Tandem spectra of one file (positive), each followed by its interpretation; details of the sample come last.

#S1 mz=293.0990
1) 293.0993 , 2886 C10H17N2O8+ (precursor)
2) 247.0940 , 358 C9H15N2O6+ (CH2O2 lost)
3) 161.0645 , 836
4) 160.0612 , 10000 C6H10NO4+ (*CCN(CC(=O)O)CC(=O)O)
5) 133.0686 , 216
6) 132.0659 , 3250 C5H10NO3+ (C5H7NO5 lost)
7) 114.0549 , 317 C5H8NO2+ (C5H9NO6 lost)
8) 88.0387 , 172 C3H6NO2+
Assignment: [M+H]+, C10H16N2O8, O=C(O)CN(CCN(CC(=O)O)CC(=O)O)CC(=O)O, EDTA [level 2]. Retention 16 s.

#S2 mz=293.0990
1) 293.0993 , 3503 C10H17N2O8+ (precursor)
2) 247.0945 , 355
3) 161.0640 , 698
4) 160.0610 , 10000 C6H10NO4+ (*CCN(CC(=O)O)CC(=O)O)
5) 133.0696 , 111
6) 132.0656 , 2487 C5H10NO3+ (C5H7NO5 lost)
7) 114.0551 , 181
Assignment: EDTA, O=C(O)CN(CCN(CC(=O)O)CC(=O)O)CC(=O)O; C10H16N2O8, [M+H]+. No standard was run. Likely class: Carboxylic acids and derivatives. Retention 17 s.
Structure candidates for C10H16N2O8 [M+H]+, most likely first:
  EDTA, O=C(O)CN(CCN(CC(=O)O)CC(=O)O)CC(=O)O, p=0.94
  something else, p=0.06

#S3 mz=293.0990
1) 293.0997 , 2844 C10H17N2O8+ (precursor)
2) 247.0942 , 384 C9H15N2O6+ (CH2O2 lost)
3) 161.0642 , 654
4) 160.0610 , 10000 C6H10NO4+ (*CCN(CC(=O)O)CC(=O)O)
5) 133.0685 , 227
6) 132.0657 , 3462 C5H10NO3+ (C5H7NO5 lost)
7) 114.0547 , 275 C5H8NO2+ (C5H9NO6 lost)
8) 88.0380 , 110 C3H6NO2+
Assignment: Neutral formula C10H16N2O8 ([M+H]+); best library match EDTA, SMILES O=C(O)CN(CCN(CC(=O)O)CC(=O)O)CC(=O)O. Retention 18 s.

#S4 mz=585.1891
1) 295.1048 , 242
2) 294.1014 , 1367
3) 293.0991 , 10000
4) 247.0941 , 152
5) 161.0641 , 190
6) 160.0609 , 2147 C6H10NO4+
7) 132.0656 , 340
Assignment: Composition C20H33N4O16+; not identified further. Retention 20 s.

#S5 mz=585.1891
1) 295.1053 , 168
2) 294.1022 , 1296
3) 293.0992 , 10000
4) 161.0642 , 170
5) 160.0611 , 2073 C6H10NO4+
6) 132.0655 , 295
Assignment: Composition C20H33N4O16+; not identified further. Retention 20 s.

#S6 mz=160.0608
1) 160.0616 , 10000 C6H10NO4+ (precursor)
2) 134.1178 , 86
3) 133.0695 , 417
4) 132.0657 , 6831 C5H10NO3+ (CO lost)
5) 131.9989 , 148
6) 114.0549 , 2013 C5H8NO2+ (CH2O2 lost)
7) 104.0685 , 265
8) 102.0569 , 332 C4H8NO2+ (C2H2O2 lost)
9) 101.0486 , 269
10) 90.9516 , 148
11) 89.0396 , 140
12) 88.0384 , 761 C3H6NO2+ (C3H4O2 lost)
13) 86.0590 , 636 C4H8NO+ (C2H2O3 lost)
14) 83.0158 , 140
Assignment: Composition C6H10NO4+; not identified further. May be an in-source fragment. Retention 20 s.

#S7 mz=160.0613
1) 160.0611 , 10000 C6H10NO4+ (precursor)
2) 133.0699 , 687
3) 132.0654 , 9897 C5H10NO3+ (CO lost)
4) 132.0384 , 238
5) 128.0306 , 181
6) 114.0554 , 3005 C5H8NO2+ (CH2O2 lost)
7) 102.0549 , 278
8) 88.0389 , 1388 C3H6NO2+ (C3H4O2 lost)
9) 86.0592 , 683 C4H8NO+ (C2H2O3 lost)
Assignment: Composition C6H10NO4+; not identified further. May be an in-source fragment. Retention 21 s.

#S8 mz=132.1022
1) 132.1022 , 4556 C6H14NO2+ (precursor)
2) 102.0580 , 136
3) 87.1000 , 299
4) 86.0959 , 10000 C5H12N+ (CH2O2 lost)
5) 86.0593 , 112
Assignment: Ion C6H14NO2+, likely [M+H]+ of C6H13NO2; structure open. Likely class: Carboxylic acids and derivatives. Retention 22 s.
Structure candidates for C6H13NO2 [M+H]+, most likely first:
  2-(propylamino)propanoic acid, CCCNC(C)C(=O)O, p=0.10
  Leucine, CC(C)CC(N)C(=O)O, p=0.09
  something else, p=0.81

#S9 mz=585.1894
1) 295.1027 , 245
2) 294.1020 , 1318
3) 293.0990 , 10000
4) 247.0955 , 207
5) 161.0635 , 213
6) 160.0606 , 2781 C6H10NO4+
7) 132.0647 , 405 C5H10NO3+
Assignment: Composition C20H33N4O16+; not identified further. Retention 22 s.

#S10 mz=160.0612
1) 160.0606 , 9434 C6H10NO4+ (precursor)
2) 142.0902 , 149
3) 133.0681 , 376
4) 132.0656 , 10000 C5H10NO3+ (CO lost)
5) 114.0547 , 1514 C5H8NO2+ (CH2O2 lost)
6) 105.0789 , 175
7) 104.0733 , 165
8) 104.0406 , 206
9) 102.0569 , 165
10) 88.0393 , 659 C3H6NO2+ (C3H4O2 lost)
11) 86.0595 , 942 C4H8NO+ (C2H2O3 lost)
Assignment: Composition C6H10NO4+; not identified further. May be an in-source fragment. Retention 22 s.

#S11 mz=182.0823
1) 182.0829 , 3306 C9H12NO3+ (precursor)
2) 167.0595 , 141
3) 166.0597 , 423
4) 166.0160 , 136
5) 165.0548 , 10000 C9H9O3+ (NH3 lost)
6) 165.0237 , 180
7) 147.0435 , 1026 C9H7O2+ (H2O + NH3 lost)
8) 137.0782 , 481
9) 136.0760 , 8989 C8H10NO+ (CH2O2 lost)
10) 123.0440 , 2310 C7H7O2+ (C2H5NO lost)
11) 123.0183 , 146
12) 119.0511 , 496 C8H7O+ (CH5NO2 lost)
13) 91.0537 , 350 C7H7+ (C2H5NO3 lost)
Assignment: C9H11NO3, seen as [M+H]+. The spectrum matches Tyrosine, NC(Cc1ccc(O)cc1)C(=O)O (MSI level 2). Stereochemistry is not determined. Retention 23 s.

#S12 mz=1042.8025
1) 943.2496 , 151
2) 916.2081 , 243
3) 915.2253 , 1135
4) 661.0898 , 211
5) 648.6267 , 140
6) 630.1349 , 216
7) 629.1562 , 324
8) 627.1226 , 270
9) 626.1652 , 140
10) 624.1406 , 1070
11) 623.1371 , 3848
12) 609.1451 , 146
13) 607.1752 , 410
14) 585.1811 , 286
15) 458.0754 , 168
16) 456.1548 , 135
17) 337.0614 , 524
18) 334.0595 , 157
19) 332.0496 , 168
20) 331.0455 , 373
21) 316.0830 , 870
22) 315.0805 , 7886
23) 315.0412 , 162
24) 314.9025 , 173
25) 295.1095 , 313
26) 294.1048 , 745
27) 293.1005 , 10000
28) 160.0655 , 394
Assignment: Unassigned. Retention 27 s.

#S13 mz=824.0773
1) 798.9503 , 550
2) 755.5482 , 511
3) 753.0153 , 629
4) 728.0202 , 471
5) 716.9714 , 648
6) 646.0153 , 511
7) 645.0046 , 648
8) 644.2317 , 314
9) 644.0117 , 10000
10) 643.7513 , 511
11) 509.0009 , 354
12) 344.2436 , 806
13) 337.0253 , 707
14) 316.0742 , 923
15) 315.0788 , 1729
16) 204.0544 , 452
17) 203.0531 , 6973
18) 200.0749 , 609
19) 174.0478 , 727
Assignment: Unassigned. Retention 47 s.

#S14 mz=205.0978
1) 205.0969 , 1246 C11H13N2O2+ (precursor)
2) 190.0782 , 181
3) 189.0713 , 931
4) 188.0708 , 10000 C11H10NO2+ (NH3 lost)
5) 159.0903 , 514 C10H11N2+ (CH2O2 lost)
6) 147.0603 , 157
7) 146.0607 , 5737 C9H8NO+ (C2H5NO lost)
8) 145.9311 , 115
9) 145.0867 , 194
10) 144.0825 , 1022 C10H10N+ (CH3NO2 lost)
11) 143.0711 , 460
12) 133.0621 , 224
13) 132.0786 , 200
14) 118.0651 , 551 C8H8N+ (C3H5NO2 lost)
Assignment: [M+H]+ of Tryptophan (C11H12N2O2); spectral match. NC(Cc1c[nH]c2ccccc12)C(=O)O The spectrum does not separate it from O=C(O)CNCc1c[nH]c2ccccc12. Retention 74 s.

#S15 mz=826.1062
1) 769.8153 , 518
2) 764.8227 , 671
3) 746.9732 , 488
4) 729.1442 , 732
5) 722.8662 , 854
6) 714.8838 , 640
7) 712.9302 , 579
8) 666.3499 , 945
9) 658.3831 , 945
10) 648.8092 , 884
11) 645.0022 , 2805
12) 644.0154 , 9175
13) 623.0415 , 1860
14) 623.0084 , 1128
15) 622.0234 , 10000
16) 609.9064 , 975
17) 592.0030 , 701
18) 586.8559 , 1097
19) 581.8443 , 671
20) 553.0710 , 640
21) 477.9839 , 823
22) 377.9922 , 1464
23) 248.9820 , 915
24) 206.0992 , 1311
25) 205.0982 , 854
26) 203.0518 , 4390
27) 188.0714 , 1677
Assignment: Not annotated. Retention 75 s.

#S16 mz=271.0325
1) 271.0321 , 4902 C9H11N4O2S2+ (precursor)
2) 250.9303 , 122
3) 158.0675 , 102
4) 158.0081 , 626 C6H8NS2+ (C3H3N3O2 lost)
5) 157.0148 , 1449
6) 156.0125 , 10000 C6H6NO2S+ (*S(=O)(=O)c1ccc(N)cc1)
7) 116.0280 , 235 C3H6N3S+ (C6H5NO2S lost)
8) 108.0452 , 1074 C6H6NO+ (C3H5N3OS2 lost)
9) 92.0500 , 782 C6H6N+ (*c1ccc(N)cc1)
Assignment: [M+H]+, C9H10N4O2S2, Cc1nnc(NS(=O)(=O)c2ccc(N)cc2)s1, sulfamethizole [level 2] Regioisomers cannot be ruled out by MS2. Retention 146 s.

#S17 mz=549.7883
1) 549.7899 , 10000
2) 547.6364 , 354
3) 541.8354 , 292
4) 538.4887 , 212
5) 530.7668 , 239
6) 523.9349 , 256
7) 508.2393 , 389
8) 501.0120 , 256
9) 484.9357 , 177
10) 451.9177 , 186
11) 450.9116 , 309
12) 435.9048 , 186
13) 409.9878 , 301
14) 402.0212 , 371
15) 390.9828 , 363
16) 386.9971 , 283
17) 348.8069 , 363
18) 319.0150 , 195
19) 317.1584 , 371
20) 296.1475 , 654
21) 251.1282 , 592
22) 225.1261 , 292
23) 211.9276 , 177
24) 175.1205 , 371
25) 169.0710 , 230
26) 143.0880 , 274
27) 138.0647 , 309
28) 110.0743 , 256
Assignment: Unknown. Retention 147 s.

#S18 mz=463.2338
1) 463.2362 , 2179 C25H35O8+ (precursor)
2) 427.2169 , 329
3) 381.1602 , 449
4) 367.1407 , 1118 C18H23O8+ (C7H12 lost)
5) 297.1946 , 374
6) 289.2139 , 378
7) 288.2047 , 2471
8) 287.2029 , 10000 C19H27O2+ (C6H8O6 lost)
9) 285.1898 , 333
10) 246.1550 , 329
11) 245.1548 , 1693 C16H21O2+
12) 244.1441 , 310
13) 243.1418 , 310
14) 231.1416 , 471
15) 218.1296 , 527
16) 217.1223 , 2019 C14H17O2+
17) 206.1296 , 980
18) 205.1236 , 3096 C13H17O2+
19) 192.1095 , 422
20) 191.1074 , 4209 C12H15O2+
21) 165.0924 , 781 C10H13O2+
22) 159.0293 , 792 C6H7O5+
23) 150.0637 , 318
24) 142.0203 , 303
25) 141.0178 , 3828 C6H5O4+
26) 131.0344 , 617 C5H7O4+
27) 113.0249 , 434 C5H5O3+
28) 85.0289 , 490 C4H5O2+
Assignment: Composition C25H35O8+; not identified further. Retention 229 s.

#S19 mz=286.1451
1) 286.1452 , 10000 C17H20NO3+ (precursor)
2) 274.0413 , 90
3) 261.8969 , 94
4) 251.9143 , 102
5) 243.9077 , 193
6) 226.1277 , 138
7) 215.1178 , 153
8) 203.1454 , 67
9) 203.0664 , 67
10) 202.0928 , 67
11) 202.0617 , 283
12) 201.0563 , 6138 C12H9O3+ (*C(=O)C=CC=Cc1ccc2c(c1)OCO2)
13) 201.0110 , 83
14) 200.0236 , 106
15) 173.0594 , 790 C11H9O2+ (*C=CC=Cc1ccc2c(c1)OCO2)
16) 171.0451 , 153 C11H7O2+ (C6H13NO lost)
17) 162.9103 , 94
18) 151.1015 , 165
19) 143.0510 , 106 C10H7O+ (C7H13NO2 lost)
20) 136.0506 , 145
21) 135.0447 , 491 C8H7O2+ (C9H13NO lost)
22) 120.0413 , 98
23) 117.9820 , 122
24) 112.0789 , 385
25) 86.0953 , 102 C5H12N+ (*N1CCCCC1)
Assignment: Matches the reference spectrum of Piperine. Formula C17H19NO3, ion [M+H]+, structure O=C(C=CC=Cc1ccc2c(c1)OCO2)N1CCCCC1. Retention 236 s.

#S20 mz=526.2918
1) 523.2970 , 633
2) 511.9418 , 457
3) 508.2741 , 475
4) 497.1924 , 615
5) 485.3799 , 615
6) 485.1638 , 527
7) 484.7480 , 527
8) 481.2215 , 1547
9) 459.8129 , 510
10) 433.7705 , 545
11) 422.1555 , 826
12) 417.1058 , 527
13) 414.2864 , 439
14) 387.2729 , 685
15) 386.2759 , 3428
16) 385.2742 , 10000 C25H37O3+ (C2H8NO4P lost)
17) 376.7833 , 598
18) 370.0832 , 562
19) 367.2495 , 633
20) 353.3529 , 668
21) 350.2807 , 492
22) 295.1014 , 685
23) 279.0554 , 492
24) 269.2201 , 598
25) 257.0800 , 492
26) 202.1275 , 773
27) 164.0078 , 1951
28) 145.0983 , 650
Assignment: Fragments are those of a lysophosphatidylethanolamine. Mass fits LPE 22:6, C27H44NO7P, as [M+H]+. Retention 250 s.

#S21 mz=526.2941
1) 526.2907 , 1085
2) 524.2866 , 487
3) 508.2813 , 535 C27H43NO6P+ (H2O lost)
4) 506.4218 , 519
5) 499.9481 , 582
6) 492.0448 , 629
7) 481.2320 , 503 C25H38O7P+ (C2H7N lost)
8) 467.8307 , 535
9) 467.2679 , 535
10) 460.9248 , 487
11) 407.1447 , 440
12) 386.2789 , 2595
13) 385.2727 , 10000 C25H37O3+ (C2H8NO4P lost)
14) 379.0010 , 503
15) 375.0102 , 472
16) 355.1858 , 472 C15H32O7P+ (C12H13N lost)
17) 320.2202 , 424 C19H30NO3+
18) 264.8314 , 550
19) 216.0626 , 833 C5H15NO6P+
20) 201.1717 , 472
21) 194.9456 , 472
22) 191.1075 , 566 C12H15O2+
23) 131.0870 , 487 C10H11+
24) 130.0712 , 881
25) 129.0526 , 472
26) 129.0325 , 582
27) 119.0797 , 519
28) 98.9730 , 503
Assignment: Level 3: LPE 22:6 | C27H44NO7P | [M+H]+. The chain is known only by its carbons and double bonds. Retention 251 s.

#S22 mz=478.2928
1) 456.7325 , 717
2) 441.3018 , 717
3) 438.3487 , 1633
4) 425.2295 , 1118
5) 416.4770 , 745
6) 397.7405 , 831
7) 377.9075 , 1003
8) 365.2379 , 688
9) 356.8409 , 831
10) 344.6819 , 774
11) 338.2705 , 1748 C20H36NO3+ (C3H9O4P lost)
12) 337.2742 , 10000 C21H37O3+ (C2H8NO4P lost)
13) 337.2090 , 1289
14) 307.2869 , 774
15) 306.2797 , 802 C20H36NO+ (C3H9O6P lost)
16) 300.1305 , 831
17) 287.1456 , 2006
18) 281.1866 , 1118 C13H30O4P+ (C10H15NO3 lost)
19) 263.2339 , 945 C18H31O+
20) 242.8492 , 774
21) 235.1976 , 688
22) 227.1150 , 1118
23) 211.1185 , 745
24) 197.9975 , 974
25) 195.1356 , 831
26) 194.0900 , 1261
27) 162.0112 , 802
28) 97.0612 , 974
Assignment: Lipid: LPE 18:2 (C23H44NO7P, [M+H]+). The chain is known only by its carbons and double bonds. Retention 251 s.

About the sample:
Species: Homo sapiens
Instrument: maXis
Preparation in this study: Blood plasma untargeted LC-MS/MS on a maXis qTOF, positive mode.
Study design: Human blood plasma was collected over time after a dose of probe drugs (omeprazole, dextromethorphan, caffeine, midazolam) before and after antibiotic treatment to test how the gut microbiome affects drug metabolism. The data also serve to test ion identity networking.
This injection: method: LC-MS/MS positive mode maXis; treatment: probe drugs (omeprazole, dextromethorphan, caffeine, midazolam); material: blood plasma; clinical group: after antibiotics; time: 005 min after dosing
Title: INN - Drug Metabolism Blood
